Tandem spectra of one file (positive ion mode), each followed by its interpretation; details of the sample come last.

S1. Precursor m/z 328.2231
84.079[23]
86.096[35] C5H12N+
110.070[8]
120.079[16]
129.101[34] C6H13N2O+ (C10H17NO3 lost)
136.075[11] C8H10NO+ (C8H20N2O3 lost)
169.133[100] C9H17N2O+ (C7H13NO3 lost)
183.148[8] C10H19N2O+ (C6H11NO3 lost)
197.129[65] C10H17N2O2+ (C6H13NO2 lost)
198.133[9]
215.138[13] C10H19N2O3+ (C6H11NO lost)
231.171[19] C11H23N2O3+ (C5H7NO lost)
244.165[20] C11H22N3O3+ (C5H8O lost)
328.224[33] precursor
-> Ion C16H30N3O4+, likely [M+H]+ of C16H29N3O4; structure open. tR 139 s.

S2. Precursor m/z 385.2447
86.096[8] C5H12N+
127.086[13] C6H11N2O+
155.081[10] C7H11N2O2+
169.133[3]
171.113[3]
215.139[100] C10H19N2O3+ (C8H14N2O2 lost)
216.142[8]
268.166[3]
272.161[34] C12H22N3O4+ (C6H11NO lost)
273.164[4]
339.240[3]
385.244[10] precursor
-> Ion C18H33N4O5+, likely [M+H]+ of C18H32N4O5; structure open. Likely class: Polypeptides. tR 140 s.
Chance of each structure for C18H32N4O5 [M+H]+: 0.11 CCC(C)C(N)C(=O)NCC(=O)N1CCCC1C(=O)NC(C(=O)O)C(C)C (in silico) | 0.11 CC(C)CC(N)C(=O)NCC(=O)N1CCCC1C(=O)NC(C(=O)O)C(C)C (in silico) | 0.78 none of these

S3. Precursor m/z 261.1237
86.059[21]
103.054[3] C8H7+ (C6H10N2O3 lost)
114.054[10] C5H8NO2+ (C9H9NO lost)
120.081[69] C8H10N+ (C6H7NO3 lost)
121.083[3]
131.049[3] C9H7O+ (C5H10N2O2 lost)
141.067[2]
158.034[2]
169.059[3]
170.068[30] C7H10N2O3+•
171.074[2]
187.123[2] C12H15N2+ (C2H2O3 lost)
233.130[6] C13H17N2O2+ (CO lost)
261.124[100] precursor
-> Tentative: cyclo(Phe-4-Hyp) (C14H16N2O3, [M+H]+), O=C1NC(Cc2ccccc2)C(=O)N2CC(O)CC12, or a close isomer. Compound class: Organic acids and derivatives / Carboxylic acids and derivatives. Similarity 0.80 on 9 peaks. tR 141 s.

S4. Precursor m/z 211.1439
86.096[43] C5H12N+ (C6H7NO2 lost)
98.061[7] C5H8NO+ (C6H11NO lost)
114.082[6]
127.087[6] C6H11N2O+ (C5H8O lost)
129.079[8]
137.135[8]
138.128[15] C9H16N+ (C2H3NO2 lost)
141.096[5]
153.106[6]
154.072[12] C7H10N2O2+•
154.106[13]
169.073[6]
183.148[10] C10H19N2O+ (CO lost)
211.143[100] precursor
-> Ion formula C11H19N2O2+; adduct and structure open. tR 184 s.
Chance of each structure for C11H18N2O2 [M+H]+: 0.11 Cyclo(proline-leucine), CC(C)CC1NC(=O)C2CCCN2C1=O | 0.89 none of these

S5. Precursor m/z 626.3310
116.070[9] C5H10NO2+
160.050[28] C8H6N3O+
178.060[39] C8H8N3O2+
183.150[33]
188.046[32] C9H6N3O2+
206.055[29] C9H8N3O3+
211.144[42] C11H19N2O2+
273.135[100] C14H17N4O2+
274.139[11]
301.128[36]
326.208[65]
327.211[8]
398.181[42] C20H24N5O4+
399.184[9]
-> Ion C31H44N7O7+, likely [M+H]+ of C31H43N7O7; structure open. Likely class: Carboxylic acids and derivatives. tR 188 s.

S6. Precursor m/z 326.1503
86.095[6] C5H12N+
112.073[6]
154.066[37] C11H8N+ (C7H12N2O3 lost)
179.060[14] C12H7N2+ (C6H13NO3 lost)
181.076[72] C12H9N2+ (C6H11NO3 lost)
182.075[6]
199.087[100] C12H11N2O+ (C6H9NO2 lost)
200.091[11]
209.073[38]
210.070[8]
227.081[48] C13H11N2O2+ (C5H9NO lost)
228.087[9]
280.148[15]
326.150[80] precursor
-> Ion C18H20N3O3+, likely [M+H]+ of C18H19N3O3; structure open. tR 188 s.
Chance of each structure for C18H19N3O3 [M+H]+: 0.21 Cc1nc(C(=O)NC(C(=O)O)C(C)C)cc2c1[nH]c1ccccc12 | 0.79 none of these

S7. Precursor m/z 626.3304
160.049[28]
178.060[37] C8H8N3O2+
183.149[36] C10H19N2O+
188.046[25] C9H6N3O2+
206.056[26] C9H8N3O3+
211.144[51] C11H19N2O2+
229.157[12]
273.135[100] C14H17N4O2+
274.138[13]
301.129[47]
326.207[74]
398.183[62] C20H24N5O4+
399.186[11]
511.268[13]
-> Ion C31H44N7O7+, likely [M+H]+ of C31H43N7O7; structure open. Likely class: Carboxylic acids and derivatives. tR 189 s.

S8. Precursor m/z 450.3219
76.038[7]
133.104[5]
158.082[4] C7H12NO3+
161.131[4]
201.162[5] C15H21+
215.178[4] C16H23+
241.196[3]
321.259[7] C24H33+ (C2H11NO5 lost)
339.271[18]
340.275[4]
414.301[100] C26H40NO3+ (2 H2O lost)
415.301[25]
416.308[4]
432.311[6] C26H42NO4+ (H2O lost)
-> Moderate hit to Glycoursodeoxycholic acid, CC(CCC(=O)NCC(=O)O)C1CCC2C3C(O)CC4CC(O)CCC4(C)C3CCC12C; C26H43NO5 as [M+H]+. The formula is firmer than the structure. The spectrum does not separate it from glycodeoxycholic acid (CC(CCC(=O)NCC(=O)O)C1CCC2C3CCC4CC(O)CCC4(C)C3CC(O)C12C). tR 195 s.

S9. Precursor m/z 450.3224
76.039[13] C2H6NO2+
135.118[14] C10H15+
158.080[7] C7H12NO3+
159.114[7]
161.133[6] C12H17+
162.137[7]
175.146[8]
201.163[8] C15H21+
339.269[38] C24H35O+ (C2H9NO4 lost)
340.285[6] C20H38NO3+ (C6H6O2 lost)
414.301[100] C26H40NO3+ (2 H2O lost)
415.306[24]
430.294[10]
432.316[16]
-> [M+H]+ of C26H43NO5: Glycoursodeoxycholic acid, CC(CCC(=O)NCC(=O)O)C1CCC2C3C(O)CC4CC(O)CCC4(C)C3CCC12C, or an isomer much like it. Likely class: Steroids and steroid derivatives. tR 196 s.

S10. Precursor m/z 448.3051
76.039[19] C2H6NO2+
95.084[5] C7H11+
159.118[10]
161.134[5]
173.132[6] C13H17+
185.132[5] C14H17+
199.147[6] C15H19+
337.255[24]
355.264[19] C24H35O2+ (C2H7NO3 lost)
412.285[22] C26H38NO3+ (2 H2O lost)
430.294[100] C26H40NO4+ (H2O lost)
431.299[23]
432.306[6]
448.306[12] precursor
-> Ion formula C26H42NO5+; adduct and structure open. Likely class: Steroids and steroid derivatives. tR 197 s.

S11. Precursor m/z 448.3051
76.038[22] C2H6NO2+
133.065[6] C9H9O+
145.102[5] C11H13+
159.116[12] C12H15+
173.133[5] C13H17+
229.157[7] C16H21O+
319.242[5] C24H31+ (C2H11NO5 lost)
337.250[23] C24H33O+ (C2H9NO4 lost)
355.264[22] C24H35O2+ (C2H7NO3 lost)
412.282[25] C26H38NO3+ (2 H2O lost)
413.288[5]
430.296[100] C26H40NO4+ (H2O lost)
431.298[24]
448.307[16] precursor
-> Ion formula C26H42NO5+; adduct and structure open. Likely class: Steroids and steroid derivatives. tR 197 s.

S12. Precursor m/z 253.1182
86.095[46] C5H12N+ (C7H5NO4 lost)
87.100[12]
108.044[7] C6H6NO+ (C6H11NO3 lost)
112.035[22]
121.995[10]
122.023[18] C6H4NO2+ (C6H13NO2 lost)
129.103[7] C6H13N2O+ (C6H4O3 lost)
152.057[7]
187.159[7]
189.102[13] C11H13N2O+ (CH2O2 + H2O lost)
207.112[100] C11H15N2O2+ (CH2O2 lost)
207.169[9]
208.113[48]
253.121[25] precursor
-> Ion C12H17N2O4+, likely [M+H]+ of C12H16N2O4; structure open. Likely class: Carboxylic acids and derivatives. tR 198 s.

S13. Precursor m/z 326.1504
140.051[23]
141.052[8]
167.061[100] C11H7N2+ (C7H13NO3 lost)
185.073[79]
195.057[41]
212.105[8]
213.067[87] C12H9N2O2+ (C6H11NO lost)
214.069[16]
225.059[10]
244.137[8]
280.143[50] C17H18N3O+ (CH2O2 lost)
308.137[12] C18H18N3O2+ (H2O lost)
312.661[8]
326.152[61] precursor
-> Ion C18H20N3O3+, likely [M+H]+ of C18H19N3O3; structure open. tR 198 s.
Chance of each structure for C18H19N3O3 [M+H]+: 0.19 CC(C)CC(NC(=O)c1cc2c(cn1)[nH]c1ccccc12)C(=O)O | 0.18 CCC(C)C(NC(=O)c1cc2c(cn1)[nH]c1ccccc12)C(=O)O | 0.63 none of these

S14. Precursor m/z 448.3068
76.039[29] C2H6NO2+
85.065[6] C5H9O+
159.116[5] C12H15+
161.097[5]
161.133[6] C12H17+
175.111[7] C12H15O+
337.254[22] C24H33O+ (C2H9NO4 lost)
338.260[7]
355.265[100] C24H35O2+ (C2H7NO3 lost)
356.266[22]
373.271[10] C24H37O3+ (C2H5NO2 lost)
430.295[68] C26H40NO4+ (H2O lost)
431.302[18] C26H41NO4+•
448.309[6] precursor
-> Ion C26H42NO5+, likely [M+H]+ of C26H41NO5; structure open. tR 201 s.
Chance of each structure for C26H41NO5 [M+H]+: 0.13 7-oxo-glycolithocholate, CC(CCC(=O)NCC(=O)O)C1CCC2C3C(=O)CC4CC(O)CCC4(C)C3CCC12C | 0.04 CC(CCC(=O)NCC(=O)O)C1CCC2C3CC(=O)C4CC(O)CCC4(C)C3CCC12C (in silico) | 0.83 none of these

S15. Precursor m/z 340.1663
154.066[32]
179.062[11]
181.076[60] C12H9N2+ (C7H13NO3 lost)
182.090[14]
198.155[19]
199.086[100] C12H11N2O+ (C7H11NO2 lost)
209.074[47]
210.073[11]
227.085[37] C18H11+ (CH11N3O3 lost)
245.124[11]
279.087[12] C17H13NO3+•
294.162[39] C18H20N3O+ (CH2O2 lost)
295.165[12]
340.164[82] precursor
-> Ion C19H22N3O3+, likely [M+H]+ of C19H21N3O3; structure open. tR 201 s.
Chance of each structure for C19H21N3O3 [M+H]+: 0.07 CCC(C)C(NC(=O)c1cc2c([nH]c3ccccc32)c(C)n1)C(=O)O | 0.04 Cc1nc(C(=O)NC(CC(C)C)C(=O)O)cc2c1[nH]c1ccccc12 | 0.89 none of these

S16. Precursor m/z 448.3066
76.038[33] C2H6NO2+
85.065[6] C5H9O+
123.080[5] C8H11O+
173.096[5] C12H13O+
175.113[6] C12H15O+
229.160[6]
337.253[23] C24H33O+ (C2H9NO4 lost)
338.256[5]
355.262[100] C24H35O2+ (C2H7NO3 lost)
356.263[22]
373.274[5] C24H37O3+ (C2H5NO2 lost)
412.284[5] C26H38NO3+ (2 H2O lost)
430.296[60] C26H40NO4+ (H2O lost)
431.299[16]
-> Ion formula C26H42NO5+; adduct and structure open. Likely class: Steroids and steroid derivatives. tR 202 s.

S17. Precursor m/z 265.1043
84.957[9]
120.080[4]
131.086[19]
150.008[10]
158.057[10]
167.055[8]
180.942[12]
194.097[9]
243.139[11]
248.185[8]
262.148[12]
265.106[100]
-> Unassigned. tR 202 s.

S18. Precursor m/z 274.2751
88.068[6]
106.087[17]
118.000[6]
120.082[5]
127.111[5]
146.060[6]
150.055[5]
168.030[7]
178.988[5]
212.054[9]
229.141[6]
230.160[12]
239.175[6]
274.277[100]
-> No confident match or formula. tR 207 s.

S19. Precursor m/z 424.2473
98.989[5]
121.102[6] C9H13+
155.006[6]
209.191[5] C14H25O+
216.061[12]
230.063[5]
238.105[4]
252.233[19] C16H30NO+ (C3H9O6P lost)
283.226[100] C17H31O3+ (C2H8NO4P lost)
284.234[7]
346.080[5]
363.191[9] C17H32O6P+ (C2H7NO lost)
406.229[5]
424.242[9] precursor
-> Fragments are those of a lysophosphatidylethanolamine. Mass fits LPE 14:1, C19H38NO7P, as [M+H]+. The chain is known only by its carbons and double bonds. tR 223 s.

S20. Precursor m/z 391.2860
81.069[9] C6H9+
159.117[17] C12H15+
173.133[5] C13H17+
177.127[9] C12H17O+
195.139[9]
199.146[6] C15H19+ (C9H20O4 lost)
337.255[13]
355.265[100] C24H35O2+ (2 H2O lost)
356.268[16]
357.269[6]
373.274[55] C24H37O3+ (H2O lost)
374.280[25]
389.225[9]
391.286[9] precursor
-> Ion formula C24H39O4+; adduct and structure open. Likely class: Steroids and steroid derivatives. tR 225 s.

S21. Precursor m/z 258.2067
86.004[6]
86.061[6] C4H8NO+ (C10H20O2 lost)
86.096[100] C5H12N+ (C9H16O3 lost)
87.098[11]
127.112[48] C8H15O+ (C6H13NO2 lost)
132.101[72] C6H14NO2+ (C8H14O lost)
133.102[11]
190.164[8]
199.132[7] C11H19O3+ (C3H9N lost)
209.129[7]
216.127[8]
219.116[7]
231.096[6]
236.093[8]
-> Ion C14H28NO3+, likely [M+H]+ of C14H27NO3; structure open. Likely class: Carboxylic acids and derivatives. tR 225 s.
Chance of each structure for C14H27NO3 [M+H]+: 0.14 Leu-C8:0, CCCCCCCC(=O)NC(CC(C)C)C(=O)O | 0.06 3-methyl-2-(octanoylamino)pentanoic acid, CCCCCCCC(=O)NC(C(=O)O)C(C)CC (in silico) | 0.80 none of these

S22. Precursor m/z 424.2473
74.931[11]
155.013[18]
182.084[16]
216.066[15]
252.229[20]
273.089[10]
283.228[100] C17H31O3+ (C2H8NO4P lost)
323.021[10]
360.123[9]
364.181[9]
383.094[12]
383.155[10]
406.228[14]
407.228[13]
-> LPE 14:1, C19H38NO7P, [M+H]+; lysophosphatidylethanolamine by its class-specific fragments. tR 225 s.

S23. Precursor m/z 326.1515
140.046[9] C5H6N3O2+ (C13H14O lost)
141.051[10]
147.078[10]
167.061[71] C11H7N2+ (C7H13NO3 lost)
171.007[8]
185.072[73] C11H9N2O+ (C7H11NO2 lost)
195.076[13] C9H11N2O3+ (C9H9N lost)
211.145[9]
213.067[21]
280.146[100] C17H18N3O+ (CH2O2 lost)
281.151[14]
303.129[9]
324.143[12]
326.149[74]
-> Ion C18H20N3O3+, likely [M+H]+ of C18H19N3O3; structure open. tR 241 s.
Chance of each structure for C18H19N3O3 [M+H]+: 0.12 CCC(C)C(NC(=O)c1cc2c(cn1)[nH]c1ccccc12)C(=O)O | 0.09 CCC(C)C(NC(=O)c1nccc2c1[nH]c1ccccc12)C(=O)O (in silico) | 0.05 CC(C)CC(NC(=O)c1cc2c(cn1)[nH]c1ccccc12)C(=O)O | 0.74 none of these

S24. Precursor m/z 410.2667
83.087[3]
84.082[6]
95.088[4]
155.009[8] C3H8O5P+
198.048[4]
238.254[72] C16H32N+ (C3H9O6P lost)
239.259[14]
256.265[41]
336.231[13] C16H35NO4P+ (C3H6O2 lost)
337.242[5]
367.230[4]
392.255[28] C19H39NO5P+ (H2O lost)
393.263[6]
410.267[100] precursor
-> Lipid LPE O-14:1 (C19H40NO6P, [M+H]+); chains and positions are not fixed. tR 255 s.

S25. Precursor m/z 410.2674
84.082[2]
98.984[2]
142.027[5] C2H9NO4P+
155.010[8] C3H8O5P+
198.051[4] C5H13NO5P+
238.254[72] C16H32N+ (C3H9O6P lost)
239.257[9]
256.263[34] C16H34NO+ (C3H7O5P lost)
257.266[3]
269.247[3]
336.229[12] C16H35NO4P+ (C3H6O2 lost)
392.257[23] C19H39NO5P+ (H2O lost)
393.263[4]
410.267[100] precursor
-> Lipid LPE O-14:1 (C19H40NO6P, [M+H]+); chains and positions are not fixed. tR 256 s.

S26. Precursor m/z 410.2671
98.984[3] H4O4P+
142.027[5] C2H9NO4P+
155.010[9] C3H8O5P+
198.055[3]
238.253[62] C16H32N+ (C3H9O6P lost)
239.256[12]
256.263[31] C16H34NO+ (C3H7O5P lost)
257.267[5]
269.248[2]
336.231[10] C16H35NO4P+ (C3H6O2 lost)
367.224[2]
392.257[23] C19H39NO5P+ (H2O lost)
393.259[4]
410.267[100] precursor
-> Lipid LPE O-14:1 (C19H40NO6P, [M+H]+); chains and positions are not fixed. tR 257 s.

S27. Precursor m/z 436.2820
81.069[15] C6H9+
84.080[18] C5H10N+
97.101[12] C7H13+
142.024[13]
155.010[24] C3H8O5P+
173.021[25] C3H10O6P+
264.269[82] C18H34N+ (C3H9O6P lost)
265.284[16]
282.280[25] C18H36NO+ (C3H7O5P lost)
285.248[12]
357.277[10]
418.270[28] C21H41NO5P+ (H2O lost)
419.265[11]
436.278[100] precursor
-> Ion formula C21H43NO6P+; adduct and structure open. tR 266 s.

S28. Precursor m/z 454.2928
83.084[8] C6H11+
86.056[7]
107.047[9]
132.924[7]
196.170[7] C12H22NO+
207.088[9]
216.068[8]
311.256[13] C19H35O3+ (C2H10NO4P lost)
313.271[100] C19H37O3+ (C2H8NO4P lost)
314.278[29]
315.280[10]
327.083[7]
408.980[7]
420.186[8]
-> LPE 16:0, C21H44NO7P, [M+H]+; lysophosphatidylethanolamine by its class-specific fragments. The spectrum gives chain length, not branching or attachment site. tR 277 s.

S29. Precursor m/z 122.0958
99.952[10]
105.069[100] C8H9+ (NH3 lost)
107.064[5]
122.097[18] precursor
-> Ion formula C8H12N+; adduct and structure open. tR 280 s.

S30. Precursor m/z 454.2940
85.099[2]
95.084[4] C7H11+
155.010[5] C3H8O5P+
173.024[3]
198.053[2]
216.064[8]
239.237[4]
282.280[12] C18H36NO+ (C3H9O6P lost)
313.275[100] C19H37O3+ (C2H8NO4P lost)
314.279[20]
315.284[4]
393.244[5]
436.287[4]
454.291[5] precursor
-> lysophosphatidylethanolamine; LPE 16:0; C21H44NO7P; [M+H]+. tR 283 s.

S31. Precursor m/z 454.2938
95.088[4]
155.008[6]
216.064[6]
282.278[11] C18H36NO+ (C3H9O6P lost)
313.275[100] C19H37O3+ (C2H8NO4P lost)
314.279[18]
315.276[2]
393.246[4]
394.244[2]
436.286[4]
-> LPE 16:0, C21H44NO7P, [M+H]+; lysophosphatidylethanolamine by its class-specific fragments. tR 284 s.

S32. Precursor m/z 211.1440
86.095[27] C5H12N+ (C6H7NO2 lost)
113.108[6] C6H13N2+ (C5H6O2 lost)
121.102[10] C9H13+ (C2H6N2O2 lost)
129.964[5]
129.987[4]
138.121[4]
150.067[4] C9H10O2+•
154.072[5]
155.151[4]
167.020[4]
168.917[5]
183.148[2] C10H19N2O+ (CO lost)
211.144[100] precursor
-> Ion C11H19N2O2+, likely [M+H]+ of C11H18N2O2; structure open. tR 285 s.

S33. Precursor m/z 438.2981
84.079[3]
142.026[3] C2H9NO4P+
155.010[10] C3H8O5P+
198.054[2]
266.285[71] C18H36N+ (C3H9O6P lost)
267.287[11]
284.295[34] C18H38NO+ (C3H7O5P lost)
285.298[4]
297.280[2]
364.260[9] C18H39NO4P+ (C3H6O2 lost)
395.252[3]
420.288[27] C21H43NO5P+ (H2O lost)
421.294[7]
438.298[100] precursor
-> Level 3: C21H44NO6P | [M+H]+ | LPE O-16:1 or isomer. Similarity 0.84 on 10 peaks. tR 296 s.

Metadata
Source given for the study: Homo sapiens
MS platform: maXis
Material: culture supernatant
Strain: Fusobacterium sp. CM21
Medium: brain heart infusion broth
Extract: SPE, 100% methanol elution
Setting: anaerobic
Method: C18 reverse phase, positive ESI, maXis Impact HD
Title: HMP cultures full set
